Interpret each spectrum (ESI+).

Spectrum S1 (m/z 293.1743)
81.070,90 "C6H9+";83.050,80;85.065,70;93.070,115 "C7H9+";95.086,135 "C7H11+";105.070,71 "C8H9+";107.086,143 "C8H11+";109.065,69 "C7H9O+";109.101,123 "C8H13+";119.086,129 "C9H11+";121.101,134 "C9H13+";123.081,68 "C8H11O+";125.096,87 "C8H13O+";133.101,109;135.081,71;135.117,64;145.101,134;147.117,83 "C11H15+";149.096,377 "C10H13O+";159.117,115 "C12H15+";163.112,297 "C11H15O+";173.096,155 "C12H13O+";173.132,80;187.112,106 "C13H15O+";187.148,121 "C14H19+";191.106,308 "C12H15O2+";201.127,127 "C14H17O+ loss of C3H8O3";215.143,338 "C15H19O+ loss of C2H6O3";219.101,114 "C13H15O3+ loss of C4H10O";229.159,181 "C16H21O+ loss of CH2O2 + H2O";233.154,89 "C15H21O2+ loss of C2H4O2";247.169,229 "C16H23O2+ loss of CH2O2";257.154,193 "C17H21O2+ loss of 2 H2O";275.164,999 "C17H23O3+ loss of H2O";275.200,110;293.175,305 "C17H25O4+ precursor"
Best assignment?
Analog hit: parthenolide | C=C1C(=O)OC2C1CCC(C)=CCCC1(C)OC21 | [M+H]+ | delta +44.0262 | +C2H4O. 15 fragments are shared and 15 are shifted. Formula C17H24O4, [M+H]+. The link is tentative. It comes off at 7.9 min.

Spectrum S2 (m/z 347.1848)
93.070,117 "C7H9+";95.086,106 "C7H11+";105.070,115 "C8H9+";107.086,140 "C8H11+";109.065,93 "C7H9O+";109.101,112 "C8H13+";119.086,134 "C9H11+";121.101,143 "C9H13+";133.101,96;135.081,116;145.101,123;147.117,107 "C11H15+";151.076,132 "C9H11O2+";157.101,114 "C12H13+";159.117,95 "C12H15+";171.117,130 "C13H15+";173.096,134 "C12H13O+";183.117,92 "C14H15+";185.097,97 "C13H13O+";187.112,121 "C13H15O+";199.112,115 "C14H15O+";213.128,138 "C15H17O+";225.128,95 "C16H17O+";227.107,95 "C15H15O2+";227.143,115 "C16H19O+";241.159,195 "C17H21O+";255.173,157;269.153,166 "C18H21O2+ loss of C2H6O3";283.169,349 "C19H23O2+ loss of CH2O2 + H2O";287.164,157 "C18H23O3+ loss of C2H4O2";301.144,126 "C18H21O4+ loss of C2H6O";301.180,464 "C19H25O3+ loss of CH2O2";311.164,269 "C20H23O3+ loss of 2 H2O";329.174,699 "C20H25O4+ loss of H2O";329.211,100;347.185,999 "C20H27O5+ precursor"
What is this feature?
The ion is C20H27O5+. Confidence 1.00. It comes off at 7.7 min.

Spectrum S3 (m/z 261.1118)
105.070,24;107.086,28;117.070,23;119.086,46 "C9H11+";131.086,36;135.044,202 "C8H7O2+";135.080,46;139.039,150 "C7H7O3+";145.101,38;147.080,75 "C10H11O+";149.060,35;153.055,445 "C8H9O3+";157.101,37;159.081,45 "C11H11O+";159.117,90 "C12H15+";161.060,25;163.075,58 "C10H11O2+ loss of C5H6O2";167.070,24;169.101,126 "C13H13+ loss of C2H4O4";173.096,44 "C12H13O+ loss of C3H4O3";175.075,999 "C11H11O2+ loss of C4H6O2";187.112,201 "C13H15O+ loss of C2H2O3";189.127,36;197.096,84 "C14H13O+ loss of CH2O2 + H2O";199.112,64 "C14H15O+ loss of CH2O3";200.083,27;201.054,25;205.049,31;215.107,804 "C14H15O2+ loss of CH2O2";215.142,30;217.122,144 "C14H17O2+ loss of CO2";219.065,37;227.117,36;233.117,97 "C14H17O3+ loss of CO";243.101,34;261.112,103 "C15H17O4+ precursor"
Annotation?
The ion is C15H17O4+. Confidence 1.00. It comes off at 7.9 min.

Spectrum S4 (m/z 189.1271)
79.055,9 "C6H7+";81.070,11 "C6H9+";91.055,23 "C7H7+ loss of C6H10O";93.070,9 "C7H9+ loss of C6H8O";95.086,9 "C7H11+ loss of C6H6O";97.065,7 "C6H9O+ loss of C7H8";105.070,69 "C8H9+ loss of C5H8O";107.086,11 "C8H11+ loss of C5H6O";115.054,8 "C9H7+ loss of C4H10O";117.070,8 "C9H9+ loss of C4H8O";119.086,114 "C9H11+ loss of C4H6O";121.065,11 "C8H9O+ loss of C5H8";121.101,14 "C9H13+ loss of C4H4O";128.062,15;129.070,8 "C10H9+ loss of C3H8O";131.086,17 "C10H11+ loss of C3H6O";133.065,20 "C9H9O+ loss of C4H8";133.101,83;135.080,27;143.085,50 "C11H11+ loss of C2H6O";145.065,10 "C10H9O+ loss of C3H8";145.101,28;146.072,7;147.043,8;147.080,130 "C10H11O+ loss of C3H6";147.116,53 "C11H15+ loss of C2H2O";156.093,27 "C12H12+•";159.080,29 "C11H11O+ loss of C2H6";160.088,38 "C11H12O+•";161.060,17;161.096,126 "C11H13O+ loss of C2H4";161.132,70 "C12H17+ loss of CO";171.080,21;171.117,55 "C13H15+ loss of H2O";174.104,154 "C12H14O+•";189.127,999 "C13H17O+ precursor"
What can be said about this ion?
The ion is C13H17O+. Confidence 1.00. It comes off at 7.5 min.

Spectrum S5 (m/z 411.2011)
81.070,181 "C6H9+";97.065,349 "C6H9O+";99.081,565 "C6H11O+";107.086,146 "C8H11+";119.086,139 "C9H11+";121.101,355 "C9H13+";123.080,140 "C8H11O+";125.060,647 "C7H9O2+";133.101,240;135.081,254;137.096,300 "C9H13O+";143.070,427 "C7H11O3+";147.117,567 "C11H15+";149.096,213 "C10H13O+";149.132,143 "C11H17+";159.117,132 "C12H15+";160.088,290 "C11H12O+•";161.132,171 "C12H17+";165.091,145 "C10H13O2+";165.127,185 "C11H17O+";175.111,144;177.127,216 "C12H17O+";187.112,373 "C13H15O+";189.127,135;193.122,391 "C12H17O2+";203.107,128 "C13H15O2+";205.122,311 "C13H17O2+";217.122,135 "C14H17O2+";221.116,188;223.131,216;233.117,616 "C14H17O3+";267.121,266;319.191,235 "C19H27O4+ loss of C2H4O4";347.186,675 "C20H27O5+ loss of CH2O2 + H2O";365.197,999 "C20H29O6+ loss of CH2O2";376.183,140
Which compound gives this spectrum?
Tentative composition C21H31O8+. Confidence 0.82. It comes off at 7.7 min.

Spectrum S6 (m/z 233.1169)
81.070,35;91.055,28;93.070,22;95.050,34;95.086,28;105.070,45 "C8H9+";107.086,33;119.086,46 "C9H11+";121.028,206 "C7H5O2+";121.102,33;131.086,48 "C10H11+";133.101,29;135.080,34;135.117,21;145.101,98;147.117,29;149.060,999 "C9H9O2+ loss of C5H8O";149.096,27;157.101,22;159.081,43 "C11H11O+ loss of C3H6O2";159.117,89 "C12H15+ loss of C2H2O3";171.117,27;173.096,71 "C12H13O+ loss of C2H4O2";173.132,60;175.111,30;177.092,45 "C11H13O2+ loss of C3H4O";187.112,85 "C13H15O+ loss of CH2O2";187.148,101;191.106,41 "C12H15O2+ loss of C2H2O";191.143,33;197.133,24;205.122,577 "C13H17O2+ loss of CO";205.159,26;215.106,117 "C14H15O2+ loss of H2O";215.143,95;233.115,240 "C14H17O3+ precursor"
Which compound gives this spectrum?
The ion is C14H17O3+. Class: Organooxygen compounds. Confidence 1.00. It comes off at 7.8 min.

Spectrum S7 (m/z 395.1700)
81.070,77 "C6H9+";83.050,759 "C5H7O+";85.065,68 "C5H9O+";95.086,75 "C7H11+";105.070,69 "C8H9+";107.086,98 "C8H11+";109.065,71 "C7H9O+";119.086,80 "C9H11+";121.101,67 "C9H13+";123.081,102 "C8H11O+";133.101,70;135.081,94;143.086,73 "C11H11+";145.101,66;147.117,65 "C11H15+";151.075,64 "C9H11O2+";157.102,138 "C12H13+";159.117,177 "C12H15+";161.096,81 "C11H13O+";165.091,67 "C10H13O2+";175.112,127 "C12H15O+";185.096,185 "C13H13O+";187.111,168 "C13H15O+";189.091,87 "C12H13O2+";203.107,364 "C13H15O2+";205.122,64 "C13H17O2+";213.091,225 "C14H13O2+";215.107,156 "C14H15O2+";231.101,399 "C14H15O3+";233.117,216 "C14H17O3+";241.086,82;249.112,140 "C14H17O4+";259.096,215 "C15H15O4+";259.169,999 "C17H23O2+";277.106,213;295.117,85
Best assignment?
C20H27O8+; most likely C20H26O8 as [M+H]+. No structure assigned. Confidence 0.96. It comes off at 7.7 min.

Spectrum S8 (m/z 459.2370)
81.070,543 "C6H9+";93.070,616 "C7H9+";95.086,801 "C7H11+";105.070,640 "C8H9+";107.086,999 "C8H11+";109.101,650 "C8H13+";119.086,727 "C9H11+";121.065,510 "C8H9O+";121.101,806 "C9H13+";123.081,599 "C8H11O+";133.101,828;135.080,771;137.096,517 "C9H13O+";145.101,541;147.080,637 "C10H11O+";147.117,644 "C11H15+";149.096,465 "C10H13O+";159.117,812 "C12H15+";161.096,665 "C11H13O+";163.076,481 "C10H11O2+";173.096,556 "C12H13O+";173.132,518 "C13H17+";175.112,585 "C12H15O+";187.112,587 "C13H15O+";189.091,517 "C12H13O2+";189.128,473 "C13H17O+";191.106,647 "C12H15O2+";201.092,463 "C13H13O2+";203.106,515 "C13H15O2+";213.128,535 "C15H17O+";377.211,480 "C25H29O3+ loss of CH6O4";395.221,865;413.195,578;423.214,884;441.185,763;441.231,965
Which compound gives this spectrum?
C26H35O7+; most likely C26H34O7 as [M+H]+. No structure assigned. Confidence 0.92. It comes off at 7.8 min.

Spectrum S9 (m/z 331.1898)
93.070,108 "C7H9+";95.086,110 "C7H11+";105.070,157 "C8H9+";107.086,164 "C8H11+";109.101,123 "C8H13+";119.086,155 "C9H11+";121.101,195 "C9H13+";125.096,239 "C8H13O+";133.101,155;137.060,243 "C8H9O2+";145.101,129;151.075,125 "C9H11O2+";157.101,132 "C12H13+";159.117,119 "C12H15+";165.055,206 "C9H9O3+";166.131,197;183.117,108 "C14H15+";185.133,116 "C14H17+";187.111,131 "C13H15O+";193.050,461 "C10H9O4+";197.132,141 "C15H17+";211.114,150;212.137,145;225.128,164 "C16H17O+";225.162,125;267.138,115 "C18H19O2+ loss of C2H8O2";267.174,216 "C19H23O+ loss of CH2O2 + H2O";268.199,429;271.169,145 "C18H23O2+ loss of C2H4O2";285.149,173 "C18H21O3+ loss of C2H6O";285.185,453 "C19H25O2+ loss of CH2O2";295.169,173 "C20H23O2+ loss of 2 H2O";296.192,226;313.143,300;313.180,519 "C20H25O3+ loss of H2O";331.190,999 "C20H27O4+ precursor"
Which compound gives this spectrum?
The ion is C20H27O4+. Confidence 0.99. It comes off at 7.8 min.

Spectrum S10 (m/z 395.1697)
83.050,999 "C5H7O+";85.065,36;95.086,35;101.060,30;107.086,57 "C8H11+";119.086,42 "C9H11+";121.101,30;123.081,30;133.101,47;135.080,34;145.101,28;147.081,34;151.076,27;157.101,79 "C12H13+";159.117,73 "C12H15+";161.096,33;165.091,28;169.101,31;171.117,34;173.096,31;175.112,48 "C12H15O+";185.096,50 "C13H13O+";187.112,53 "C13H15O+";189.091,35;189.127,30;203.106,85 "C13H15O2+";213.091,88 "C14H13O2+";215.106,54 "C14H15O2+";231.101,122 "C14H15O3+";233.116,58;241.086,39;249.111,64;259.096,61;277.107,124 "C15H17O5+";360.187,31;378.196,33
Identity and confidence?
C20H27O8+; most likely C20H26O8 as [M+H]+. No structure assigned. Confidence 0.95. It comes off at 7.6 min.

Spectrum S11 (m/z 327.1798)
95.049,19;95.086,16;99.044,14;101.024,30;107.086,55 "C8H11+";109.101,24;111.044,14;111.081,15;121.101,14;123.080,17;125.060,12;125.096,14;135.080,12;139.039,32;149.096,19;153.091,43 "C9H13O2+";155.070,23;157.050,13;165.091,16;167.107,33;179.107,17;193.122,11;195.102,391 "C11H15O3+";207.101,23;209.153,999 "C13H21O2+";211.132,27;213.112,134 "C11H17O4+";225.112,144 "C12H17O4+";235.169,14;263.164,11;281.117,11;281.175,89 "C16H25O4+ loss of CH2O2";309.112,21;309.148,21
Identity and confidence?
C17H27O6+; most likely C17H26O6 as [M+H]+. No structure assigned. Confidence 0.79. It comes off at 7.9 min.

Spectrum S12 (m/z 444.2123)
100.040,38;107.086,13;119.086,12;135.080,65;145.065,15;145.101,19;147.080,43 "C10H11O+";155.085,10;161.096,65 "C11H13O+";173.096,206 "C12H13O+";234.112,999 "C13H16NO3+";381.207,11;409.203,12;427.185,249
Annotation?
The ion is C23H30N3O6+. Class: Benzene and substituted derivatives. Confidence 1.00. It comes off at 7.9 min.

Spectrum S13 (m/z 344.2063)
95.086,17;99.081,183 "C6H11O+";101.024,13;107.086,18;109.101,39;117.091,17;119.086,43 "C9H11+";123.044,11;123.080,13;133.101,22;135.080,27;137.096,80 "C9H13O+";147.081,11;149.096,13;151.039,86 "C8H7O3+";151.112,40;161.096,26;165.091,889 "C10H13O2+";169.049,145 "C8H9O4+";177.091,12;179.107,324 "C11H15O2+";189.091,21;191.106,12;193.086,47;207.101,695;209.153,92 "C13H21O2+";211.096,224 "C11H15O4+";225.112,999 "C12H17O4+";231.138,11;235.096,19;253.107,63;263.164,31;281.175,14;291.159,27;309.169,490 "C17H25O5+ loss of H2O + NH3";327.181,76 "C17H27O6+ loss of NH3"
What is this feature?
C17H30NO6+; most likely C17H26O6 as [M+NH4]+. No structure assigned. Confidence 0.99. It comes off at 7.5 min.

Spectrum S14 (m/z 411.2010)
81.071,237 "C6H9+";83.050,198 "C5H7O+";87.045,180 "C4H7O2+";97.065,513 "C6H9O+";99.081,660 "C6H11O+";107.086,196 "C8H11+";109.065,225 "C7H9O+";109.101,189 "C8H13+";121.101,391 "C9H13+";125.060,736 "C7H9O2+";133.101,262;135.080,306;137.096,289 "C9H13O+";143.070,375 "C7H11O3+";147.117,741 "C11H15+";149.096,340 "C10H13O+";159.117,223 "C12H15+";160.088,274 "C11H12O+•";161.096,229 "C11H13O+";161.132,236 "C12H17+";165.091,198 "C10H13O2+";165.128,272 "C11H17O+";175.111,241 "C12H15O+";177.128,413 "C12H17O+";179.107,180 "C11H15O2+";187.112,362 "C13H15O+";193.122,534 "C12H17O2+";205.121,243;221.116,239;223.131,235;233.117,680 "C14H17O3+";267.122,303 "C14H19O5+";319.191,291 "C19H27O4+ loss of C2H4O4";347.185,733 "C20H27O5+ loss of CH2O2 + H2O";365.196,999 "C20H29O6+ loss of CH2O2";393.174,203
What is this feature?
Tentative composition C21H31O8+. Confidence 0.82. It comes off at 7.6 min.

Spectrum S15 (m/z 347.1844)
81.070,106 "C6H9+";95.086,121 "C7H11+";107.086,120 "C8H11+";109.065,108 "C7H9O+";119.086,115 "C9H11+";121.101,114 "C9H13+";131.085,102 "C10H11+";133.101,129;135.081,131;157.101,114 "C12H13+";159.117,125 "C12H15+";161.096,105 "C11H13O+";171.117,142 "C13H15+";173.096,114 "C12H13O+";185.132,138 "C14H17+";197.132,97 "C15H17+";199.112,95 "C14H15O+";201.127,99 "C14H17O+";229.122,111 "C15H17O2+";241.122,101 "C16H17O2+";241.159,189 "C17H21O+";255.138,101 "C17H19O2+ loss of C3H8O3";255.174,164 "C18H23O+ loss of C2H4O4";259.169,97 "C17H23O2+ loss of C3H4O3";269.151,111;273.185,96 "C18H25O2+ loss of C2H2O3";283.133,111 "C18H19O3+ loss of C2H8O2";283.169,374 "C19H23O2+ loss of CH2O2 + H2O";287.165,95 "C18H23O3+ loss of C2H4O2";301.144,113 "C18H21O4+ loss of C2H6O";301.180,453 "C19H25O3+ loss of CH2O2";311.164,261 "C20H23O3+ loss of 2 H2O";329.137,194;329.174,702 "C20H25O4+ loss of H2O";329.211,95;347.184,999 "C20H27O5+ precursor"
What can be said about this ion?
The ion is C20H27O5+. Confidence 0.99. It comes off at 7.6 min.

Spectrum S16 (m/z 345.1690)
95.086,104 "C7H11+";107.086,98 "C8H11+";109.102,82 "C8H13+";119.086,119 "C9H11+";121.101,82 "C9H13+";123.081,84 "C8H11O+";157.101,91 "C12H13+";159.116,106 "C12H15+";161.096,86 "C11H13O+";177.090,110 "C11H13O2+";183.117,95 "C14H15+";185.096,79 "C13H13O+";197.133,78 "C15H17+";199.112,90 "C14H15O+";208.106,78;209.045,80 "C10H9O5+";211.149,95 "C16H19+";225.129,81 "C16H17O+";229.122,82 "C15H17O2+";239.143,129 "C17H19O+";253.158,137 "C18H21O+ loss of C2H4O4";257.154,104 "C17H21O2+ loss of C3H4O3";267.138,83 "C18H19O2+ loss of C2H6O3";271.169,83 "C18H23O2+ loss of C2H2O3";281.154,141 "C19H21O2+ loss of CH2O2 + H2O";281.191,90;285.148,140 "C18H21O3+ loss of C2H4O2";299.128,119 "C18H19O4+ loss of C2H6O";299.165,276 "C19H23O3+ loss of CH2O2";299.201,123;309.149,129 "C20H21O3+ loss of 2 H2O";309.185,87;327.122,104;327.159,327 "C20H23O4+ loss of H2O";327.196,255;345.168,999 "C20H25O5+ precursor"
Identity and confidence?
The ion is C20H25O5+. Confidence 1.00. It comes off at 7.6 min.

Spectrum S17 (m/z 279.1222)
93.070,62 "C7H9+";105.070,66 "C8H9+";107.086,65 "C8H11+";119.086,106 "C9H11+";131.085,81 "C10H11+";133.101,66;135.081,68;143.085,105 "C11H11+";145.101,94;147.080,136 "C10H11O+";149.024,60;156.093,135 "C12H12+•";157.101,80 "C12H13+";159.080,66 "C11H11O+";159.117,548 "C12H15+";161.096,104 "C11H13O+";161.133,57 "C12H17+";163.111,61 "C11H15O+";169.101,97 "C13H13+";171.117,367 "C13H15+";173.096,153 "C12H13O+";174.104,108 "C12H14O+•";187.112,340 "C13H15O+ loss of C2H4O4";189.127,999 "C13H17O+ loss of C2H2O4";191.107,63 "C12H15O2+ loss of C3H4O3";197.095,76 "C14H13O+ loss of CH6O4";199.111,120 "C14H15O+ loss of CH4O4";205.122,63 "C13H17O2+ loss of C2H2O3";215.107,709 "C14H15O2+ loss of CH2O2 + H2O";219.057,75;233.117,351 "C14H17O3+ loss of CH2O2";233.153,101;243.101,231 "C15H15O3+ loss of 2 H2O";261.113,414 "C15H17O4+ loss of H2O";261.148,129;279.123,338 "C15H19O5+ precursor"
Annotation?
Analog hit: a known compound | CC1C(=O)OC2C1CCC1(C)C(=O)C(=O)C(O)C(C)C21 | [M+H]+ | delta -2.0157 | -H2. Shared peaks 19, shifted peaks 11. Ion C15H19O5+, neutral C15H18O5. Reads as two fewer hydrogens (one more ring or double bond). Treat the relationship as a lead only. It comes off at 7.6 min.

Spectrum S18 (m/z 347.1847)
83.050,86 "C5H7O+";95.086,91 "C7H11+";105.070,94 "C8H9+";107.086,107 "C8H11+";119.085,107 "C9H11+";121.101,130 "C9H13+";133.101,98;145.101,120;149.096,100 "C10H13O+";151.075,141 "C9H11O2+";157.101,91 "C12H13+";159.117,96 "C12H15+";171.116,114 "C13H15+";173.096,84 "C12H13O+";183.117,80 "C14H15+";185.133,82 "C14H17+";187.112,94 "C13H15O+";199.112,110 "C14H15O+";201.127,122 "C14H17O+";211.148,80 "C16H19+";227.143,138 "C16H19O+";229.122,78 "C15H17O2+";241.122,104 "C16H17O2+";241.158,130 "C17H21O+";249.146,381;255.174,164 "C18H23O+ loss of C2H4O4";269.153,114 "C18H21O2+ loss of C2H6O3";273.185,78 "C18H25O2+ loss of C2H2O3";283.169,317 "C19H23O2+ loss of CH2O2 + H2O";287.164,150 "C18H23O3+ loss of C2H4O2";301.180,280 "C19H25O3+ loss of CH2O2";311.164,197 "C20H23O3+ loss of 2 H2O";329.138,132;329.174,571 "C20H25O4+ loss of H2O";329.212,109;347.184,999 "C20H27O5+ precursor"
What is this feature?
The ion is C20H27O5+. Confidence 0.99. It comes off at 7.8 min.

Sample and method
Source given for the study: environmental samples
Instrument: Q Exactive
Preparation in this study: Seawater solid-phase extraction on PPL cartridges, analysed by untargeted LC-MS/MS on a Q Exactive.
Extract: PPL solid-phase extraction
Material: coastal sea water DOM
Dataset: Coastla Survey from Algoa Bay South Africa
